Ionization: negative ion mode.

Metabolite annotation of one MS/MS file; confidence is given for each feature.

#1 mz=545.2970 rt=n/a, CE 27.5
>50%: 309.207 [C18H29O4-]. 15-50%: 59.013,253.093 [C9H17O8-],291.197 [C18H27O3-]. 4-15%: 71.013,89.023,101.023,113.023,161.045 [C6H9O5-],195.138 [C12H19O2-],197.118 [C11H17O3-],221.154 [C14H21O2-],310.210.
Assignment: The ion is C27H45O11-. Confidence 0.96.

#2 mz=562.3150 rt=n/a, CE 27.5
>50%: 365.269 [C22H37O4-]. 15-50%: 279.196 [C17H27O3-],562.314 [precursor]. 4-15%: 78.958,214.048,347.259 [C22H35O3-],366.273.
Assignment: C27H49NO9P-; most likely C27H50NO9P as [M-H]-. No structure assigned. Class: Glycerophospholipids. Confidence 0.97.

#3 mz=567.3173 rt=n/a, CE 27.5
>50%: 59.013,345.243 [C22H33O3-]. 4-15%: 346.246.
Assignment: The ion is C30H47O10-. Confidence 0.97.

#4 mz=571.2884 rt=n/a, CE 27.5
>50%: 78.958,152.995,255.233 [C16H31O2-],571.288 [precursor]. 15-50%: 96.968,241.011 [C6H10O8P-]. 4-15%: 186.864,242.891,256.235,315.049 [C9H16O10P-],334.937,391.225 [C19H36O6P-].
Assignment: Fragments are those of a lysophosphatidylinositol. Mass fits LPI 16:0, C25H49O12P, as [M-H]-.

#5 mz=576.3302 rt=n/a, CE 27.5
>50%: 379.285 [C23H39O4-]. 4-15%: 61.987,78.958,121.028,191.034 [C10H7O4-],347.259 [C22H35O3-],380.288,576.331 [precursor].
Assignment: C28H51NO9P-; most likely C28H52NO9P as [M-H]-. No structure assigned. Class: Glycerophospholipids. Confidence 0.91.

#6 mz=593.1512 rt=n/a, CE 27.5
>50%: 255.030,284.033 [C15H8O6-•],593.151 [precursor]. 15-50%: 227.034 [C13H7O4-],285.040 [C15H9O6-]. 4-15%: 79.956,138.952,256.035. <4%: 229.051 [C13H9O4-].
Assignment: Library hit: kaempferol-3-O-rutinoside; C27H30O15; [M-H]-; CC1OC(OCC2OC(Oc3c(-c4ccc(O)cc4)oc4cc(O)cc(O)c4c3=O)C(O)C(O)C2O)C(O)C(O)C1O. Alternative with the same formula: Kaempferol-3-O-glucosyl(1-2)rhamnoside (CC1OC(Oc2c(-c3ccc(O)cc3)oc3cc(O)cc(O)c3c2=O)C(OC2OC(CO)C(O)C(O)C2O)C(O)C1O). Belongs to Phenylpropanoids and polyketides > Flavonoids.

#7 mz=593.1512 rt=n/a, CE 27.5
>50%: 593.151 [precursor]. 15-50%: 297.077 [C17H13O5-],353.066 [C19H13O7-],383.077 [C20H15O8-],473.109 [C23H21O11-]. 4-15%: 117.033,295.061 [C17H11O5-],323.056 [C18H11O6-],325.072 [C18H13O6-],354.070,365.066 [C20H13O7-]. <4%: 283.060,296.069,503.119 [C24H23O12- (loss of C3H6O3)].
Assignment: Level 2: Vicenin 2 | C27H30O15 | [M-H]- | c1(O)c(C2OC(CO)C(O)C(O)C2O)c(O)c2c(=O)cc(-c3ccc(O)cc3)oc2c1C1OC(CO)C(O)C(O)C1O. Belongs to Phenylpropanoids and polyketides / Flavonoids.

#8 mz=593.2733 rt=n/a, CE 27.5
>50%: 78.958,152.995 [C3H6O5P-],593.273 [precursor]. 15-50%: 241.012 [C6H10O8P-],277.217 [C18H29O2-],315.049 [C9H16O10P-]. 4-15%: 96.968,223.001 [C6H8O7P-].
Assignment: lysophosphatidylinositol; LPI 18:3; C27H47O12P; [M-H]-.

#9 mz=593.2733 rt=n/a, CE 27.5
>50%: 78.958,152.995 [C3H6O5P-],593.273 [precursor]. 15-50%: 241.012 [C6H10O8P-],277.217 [C18H29O2-],315.049 [C9H16O10P-]. 4-15%: 96.968,223.001 [C6H8O7P-],278.221.
Assignment: Fragments are those of a lysophosphatidylinositol. Mass fits LPI 18:3, C27H47O12P, as [M-H]-. Double-bond position and branching are not determined.

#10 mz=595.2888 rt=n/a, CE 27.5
>50%: 78.958,152.995,279.233 [C18H31O2-],595.289 [precursor]. 15-50%: 241.012 [C6H10O8P-],315.048 [C9H16O10P-]. 4-15%: 80.916,96.968,223.001 [C6H8O7P-],275.062,277.217 [C18H29O2-],280.237.
Assignment: LPI 18:2, C27H49O12P, [M-H]-; lysophosphatidylinositol by its class-specific fragments. The chain is known only by its carbons and double bonds.

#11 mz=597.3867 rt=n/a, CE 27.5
>50%: 597.387 [precursor]. 15-50%: 75.007,83.049,243.171 [C12H23N2O3-],469.339 [C24H45N4O5-]. 4-15%: 61.987,81.033 [C3H3N3-•],100.076,125.024 [C6H5O3-],169.013 [C7H5O5-],199.181 [C11H23N2O-],225.160 [C12H21N2O2-],301.035 [C15H9O7-],353.208 [C18H29N2O5-].
Assignment: The ion is C30H53N4O8-. Class: Fatty Acyls. Confidence 1.00.

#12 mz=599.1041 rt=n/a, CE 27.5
>50%: 301.035 [C15H9O7-]. 15-50%: 151.003,178.998. 4-15%: 65.002,107.013,109.028,121.028,163.003,255.030,302.038,599.104 [precursor].
Assignment: Level 2: 2''-O-Galloylquercitrin | C28H24O15 | [M-H]- | CC1OC(Oc2c(-c3ccc(O)c(O)c3)oc3cc(O)cc(O)c3c2=O)C(OC(=O)c2cc(O)c(O)c(O)c2)C(O)C1O Alternative with the same formula: 3''-Galloylquercitrin (CC1OC(Oc2c(-c3ccc(O)c(O)c3)oc3cc(O)cc(O)c3c2=O)C(O)C(OC(=O)c2cc(O)c(O)c(O)c2)C1O). Belongs to Flavonoids.

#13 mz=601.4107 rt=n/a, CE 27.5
>50%: 289.181 [C18H25O3-],293.212 [C18H29O3-],307.191 [C18H27O4-]. 15-50%: 245.191 [C17H25O-],325.201 [C18H29O5-]. 4-15%: 125.096,153.091 [C9H13O2-],163.112 [C11H15O-],171.102 [C9H15O3-],185.117 [C10H17O3-],191.144 [C13H19O-],195.139 [C12H19O2-],290.185,308.196.
Assignment: The ion is C36H57O7-. Confidence 0.96.

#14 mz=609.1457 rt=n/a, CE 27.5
>50%: 298.048 [C16H10O6-•],609.146 [precursor]. 15-50%: 133.028,297.040 [C16H9O6-],309.040 [C17H9O6-],327.051 [C17H11O7-],429.082 [C21H17O10-],489.104 [C23H21O12-]. 4-15%: 59.013,284.033,285.040 [C15H9O6-],299.054,339.051 [C18H11O7-],357.061 [C18H13O8-].
Assignment: C27H30O16, [M-H]-: O(C1OC(CO)C(O)C(O)C1O)C1C(c2c(O)cc(O)c3c(=O)cc(-c4ccc(O)c(O)c4)oc23)OC(CO)C(O)C1O or an isomer (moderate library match). Class: Phenylpropanoids and polyketides > Flavonoids.

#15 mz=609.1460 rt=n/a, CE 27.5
>50%: 309.040 [C17H9O6-],327.051 [C17H11O7-],357.061 [C18H13O8-],609.146 [precursor]. 15-50%: 133.028,297.040 [C16H9O6-],299.056 [C16H11O6-],429.082 [C21H17O10-],489.103 [C23H21O12-]. 4-15%: 175.003,285.040 [C15H9O6-],298.048 [C16H10O6-•],310.043,328.054.
Assignment: Level 2: C27H30O16 | [M-H]- | O=c1cc(-c2ccc(O)c(O)c2)oc2c(C3OC(CO)C(O)C(O)C3OC3OC(CO)C(O)C(O)C3O)c(O)cc(O)c12 No standard was run, so an isomer is possible. Belongs to Phenylpropanoids and polyketides / Flavonoids.

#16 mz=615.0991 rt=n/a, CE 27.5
>50%: 317.030 [C15H9O8-]. 15-50%: 151.003,178.998,615.099 [precursor]. 4-15%: 107.013,109.028,137.023 [C7H5O3-],318.034.
Assignment: C28H24O16, seen as [M-H]-. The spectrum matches Gallomyricitrin, C1(Oc2c(-c3cc(O)c(O)c(O)c3)oc3cc(O)cc(O)c3c2=O)OC(C)C(O)C(O)C1OC(=O)c1cc(O)c(O)c(O)c1 (MSI level 2). Regioisomers cannot be ruled out by MS2. Belongs to Phenylpropanoids and polyketides > Flavonoids.

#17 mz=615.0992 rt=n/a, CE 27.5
>50%: 316.022 [C15H8O8-•],463.088 [C21H19O12-]. 15-50%: 151.003,271.025,301.035 [C15H9O7-],317.029. 4-15%: 107.013,169.013 [C7H5O5-],178.998,214.026,270.017,287.020,464.092.
Assignment: C28H23O16-; most likely C28H24O16 as [M-H]-. No structure assigned. Class: Flavonoids. Confidence 0.99.
Possible structures for C28H24O16 [M-H]- (probability): CC1OC(Oc2c(-c3cc(O)c(O)c(OC(=O)c4cc(O)c(O)c(O)c4)c3)oc3cc(O)cc(O)c3c2=O)C(O)C(O)C1O (in silico) 0.07 | Myricetin 3-(3''-galloylrhamnoside), CC1OC(Oc2c(-c3cc(O)c(O)c(O)c3)oc3cc(O)cc(O)c3c2=O)C(O)C(OC(=O)c2cc(O)c(O)c(O)c2)C1O 0.05 | CC1OC(Oc2c(-c3cc(O)c(O)c(O)c3)oc3cc(O)cc(OC(=O)c4cc(O)c(O)c(O)c4)c3c2=O)C(O)C(O)C1O (in silico) 0.03 | other 0.85

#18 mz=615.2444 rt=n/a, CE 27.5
>50%: 165.018 [C8H5O4-],180.042 [C9H8O4-•],195.066 [C10H11O4-],225.076 [C11H13O5-]. 15-50%: 137.023,179.034 [C9H7O4-],301.035 [C15H9O7-],359.150 [C20H23O6-],431.061 [C20H15O11-],567.223 [C31H35O10- (loss of CH4O2)]. 4-15%: 165.055,210.053 [C10H10O5-•],371.150 [C21H23O6-],463.088 [C21H19O12-].
Assignment: C32H39O12-; most likely C32H40O12 as [M-H]-. No structure assigned. Confidence 0.97.
Possible structures for C32H40O12 [M-H]- (probability): COc1cc(C(O)C(CO)Oc2c(OC)cc(C3Oc4c(OC)cc(CCCO)cc4C3CO)cc2OC)cc(OC)c1O (in silico) 0.14 | other 0.86

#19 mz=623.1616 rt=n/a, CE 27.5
>50%: 299.020,623.161 [precursor]. 15-50%: 243.029 [C13H7O5-],271.025,300.027 [C15H8O7-•],314.043 [C16H10O7-•],315.051 [C16H11O7-]. 4-15%: 151.003,199.039 [C12H7O3-],227.034 [C13H7O4-],255.029,285.040 [C15H9O6-]. <4%: 257.046 [C14H9O5-],272.029.
Assignment: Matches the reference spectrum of isorhamnetin-3-O-rutinoside. Formula C28H32O16, ion [M-H]-, structure COc1cc(-c2oc3cc(O)cc(O)c3c(=O)c2OC2OC(COC3OC(C)C(O)C(O)C3O)C(O)C(O)C2O)ccc1O. The isomer COc1cc(-c2oc3cc(O)cc(O)c3c(=O)c2OCC2OC(OC3OC(C)C(O)C(O)C3O)C(O)C(O)C2O)ccc1O fits about as well. Belongs to Phenylpropanoids and polyketides / Flavonoids.

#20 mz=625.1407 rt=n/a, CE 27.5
>50%: 625.140 [precursor]. 15-50%: 300.027 [C15H8O7-•],314.042 [C16H10O7-•],325.034 [C17H9O7-],445.076,505.098 [C23H21O13-]. 4-15%: 59.013,71.013,133.028,149.023 [C8H5O3-],175.003,281.045 [C16H9O5-],301.035 [C15H9O7-],343.044.
Assignment: C27H29O17-; most likely C27H30O17 as [M-H]-. No structure assigned. Class: Flavonoids. Confidence 0.98.

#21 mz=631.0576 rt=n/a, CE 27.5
>50%: 125.023,169.013 [C7H5O5-],300.999. 15-50%: 166.998,217.014,245.009,270.988,273.004,298.983,299.990,433.041 [C19H13O12-],445.042 [C20H13O12-],461.036 [C20H13O13-],463.052 [C20H15O13-].
Assignment: C27H19O18-; most likely C27H20O18 as [M-H]-. No structure assigned. Class: Tannins. Confidence 0.99.

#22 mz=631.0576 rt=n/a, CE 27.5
>50%: 125.023,169.013 [C7H5O5-],300.999. 15-50%: 123.008,161.024 [C9H5O3-],189.019,217.014,245.009,270.988,273.004,298.983,299.991,445.041 [C20H13O12-],461.036 [C20H13O13-].
Assignment: C27H19O18-; most likely C27H20O18 as [M-H]-. No structure assigned. Class: Tannins. Confidence 0.99.

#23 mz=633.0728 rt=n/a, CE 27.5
>50%: 300.999,633.073 [precursor]. 4-15%: 229.014,245.009,273.004,275.020 [C13H7O7-],302.002,463.051 [C20H15O13-]. <4%: 257.008.
Assignment: C27H21O18-; most likely C27H22O18 as [M-H]-. No structure assigned. Class: Tannins. Confidence 0.99.

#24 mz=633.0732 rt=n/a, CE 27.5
>50%: 300.999. 15-50%: 633.073 [precursor]. 4-15%: 125.024 [C6H5O3-],169.013,229.014,275.021 [C13H7O7-],299.990,302.003.
Assignment: C27H21O18-; most likely C27H22O18 as [M-H]-. No structure assigned. Class: Tannins. Confidence 0.99.

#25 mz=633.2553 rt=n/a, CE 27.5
>50%: 150.031 [C8H6O3-•],165.055 [C9H9O3-],181.050 [C9H9O4-],195.066 [C10H11O4-],373.129 [C20H21O7-]. 15-50%: 149.023 [C8H5O3-],165.018 [C8H5O4-],180.042 [C9H8O4-•],196.073 [C10H12O4-•],211.097 [C11H15O4-],389.161 [C21H25O7-]. 4-15%: 122.036,421.150 [C21H25O9-],585.234 [C31H37O11- (loss of CH4O2)].
Assignment: C32H41O13-; most likely C32H42O13 as [M-H]-. No structure assigned. Class: Dibenzylbutane lignans. Confidence 0.98.

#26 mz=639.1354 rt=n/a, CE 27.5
>50%: 316.022 [C15H8O8-•],331.046 [C16H11O8-],493.099 [C22H21O13-],639.135 [precursor]. 15-50%: 271.024,287.020,315.014. 4-15%: 119.049,243.030 [C13H7O5-],259.025 [C13H7O6-],317.027,330.038,478.075,494.102.
Assignment: C31H27O15-; most likely C31H28O15 as [M-H]-. No structure assigned. Class: Flavonoids. Confidence 0.99.
Possible structures for C31H28O15 [M-H]- (probability): COc1c(O)cc(-c2oc3cc(O)cc(O)c3c(=O)c2OC2OC(COC(=O)C=Cc3ccc(O)cc3)C(O)C(O)C2O)cc1O (in silico) 0.13 | COc1c(O)cc2oc(-c3ccc(O)c(O)c3)c(OC3OC(COC(=O)C=Cc4ccc(O)cc4)C(O)C(O)C3O)c(=O)c2c1O 0.05 | COc1c(-c2cc(O)c(O)c(OC3OC(COC(=O)C=Cc4ccc(O)cc4)C(O)C(O)C3O)c2)oc2cc(O)cc(O)c2c1=O (in silico) 0.03 | other 0.79

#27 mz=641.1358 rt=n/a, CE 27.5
>50%: 287.020,315.015,332.017 [C15H8O9-•],641.135 [precursor]. 15-50%: 139.003,151.003,165.990,178.998,243.030 [C13H7O5-],271.025,333.024. 4-15%: 110.000,259.025 [C13H7O6-],316.020.
Assignment: C27H29O18-; most likely C27H30O18 as [M-H]-. No structure assigned. Class: Flavonoids. Confidence 1.00.

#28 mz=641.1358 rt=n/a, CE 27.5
>50%: 641.134 [precursor]. 15-50%: 59.013,71.013,149.024 [C8H5O3-],175.003,177.019 [C9H5O4-],205.013,521.093 [C23H21O14-],623.126 [C27H27O17- (loss of H2O)]. 4-15%: 163.002,165.018,247.025 [C12H7O6-],316.022 [C15H8O8-•],385.078 [C16H17O11-].
Assignment: C27H29O18-; most likely C27H30O18 as [M-H]-. No structure assigned. Confidence 0.98.
Possible structures for C27H30O18 [M-H]- (probability): O=c1cc(-c2ccc(O)c(O)c2)oc2c(C3(O)OC(CO)C(O)C(O)C3O)c(O)c(C3(O)OC(CO)C(O)C(O)C3O)c(O)c12 0.06 | CC1OC(O)(C2(O)C(O)C(O)C(CO)OC2(O)c2c(O)cc3oc(-c4ccc(O)c(O)c4)c(O)c(=O)c3c2O)C(O)C(O)C1O 0.05 | other 0.89

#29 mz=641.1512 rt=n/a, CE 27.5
>50%: 316.022 [C15H8O8-•],331.046 [C16H11O8-],641.152 [precursor]. 15-50%: 271.025,287.020,315.015. 4-15%: 96.959,116.927,151.003,169.014 [C7H5O5-],203.034 [C11H7O4-],259.025 [C13H7O6-],270.017,317.028.
Assignment: C31H29O15-; most likely C31H30O15 as [M-H]-. No structure assigned. Confidence 0.98.

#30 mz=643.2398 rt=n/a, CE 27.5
>50%: 165.018 [C8H5O4-],180.042 [C9H8O4-•],195.066 [C10H11O4-],225.076 [C11H13O5-]. 15-50%: 137.023,166.026 [C8H6O4-•],179.034 [C9H7O4-],181.050 [C9H9O4-],417.155 [C22H25O8-],595.219 [C32H35O11- (loss of CH4O2)]. 4-15%: 151.003,210.053 [C10H10O5-•],387.148,596.221.
Assignment: The ion is C33H39O13-. Class: Furanoid lignans. Confidence 0.99.

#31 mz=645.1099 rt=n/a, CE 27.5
>50%: 493.099 [C22H21O13-]. 15-50%: 315.015,316.022 [C15H8O8-•],331.046 [C16H11O8-]. 4-15%: 125.023,169.013 [C7H5O5-],259.024 [C13H7O6-],271.024,287.020,317.028,330.038,478.074,494.102,645.112 [precursor].
Assignment: C29H25O17-; most likely C29H26O17 as [M-H]-. No structure assigned. Class: Flavonoids. Confidence 1.00.

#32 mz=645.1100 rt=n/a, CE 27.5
>50%: 316.022 [C15H8O8-•],493.098 [C22H21O13-]. 15-50%: 271.025,287.020,315.014,331.046 [C16H11O8-]. 4-15%: 165.018 [C8H5O4-],259.025 [C13H7O6-],317.027,330.038,478.075,494.102.
Assignment: C29H25O17-; most likely C29H26O17 as [M-H]-. No structure assigned. Class: Flavonoids. Confidence 1.00.

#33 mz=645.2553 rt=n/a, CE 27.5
>50%: 165.018 [C8H5O4-],180.042 [C9H8O4-•],195.065 [C10H11O4-],225.076 [C11H13O5-]. 15-50%: 137.023 [C7H5O3-],179.034 [C9H7O4-],389.160 [C21H25O7-],567.223 [C31H35O10- (loss of C2H6O3)]. 4-15%: 96.959,190.063 [C11H10O3-•],194.058 [C10H10O4-•],205.086 [C12H13O3-],207.066 [C11H11O4-],210.053 [C10H10O5-•].
Assignment: C33H41O13-; most likely C33H42O13 as [M-H]-. No structure assigned. Confidence 0.97.
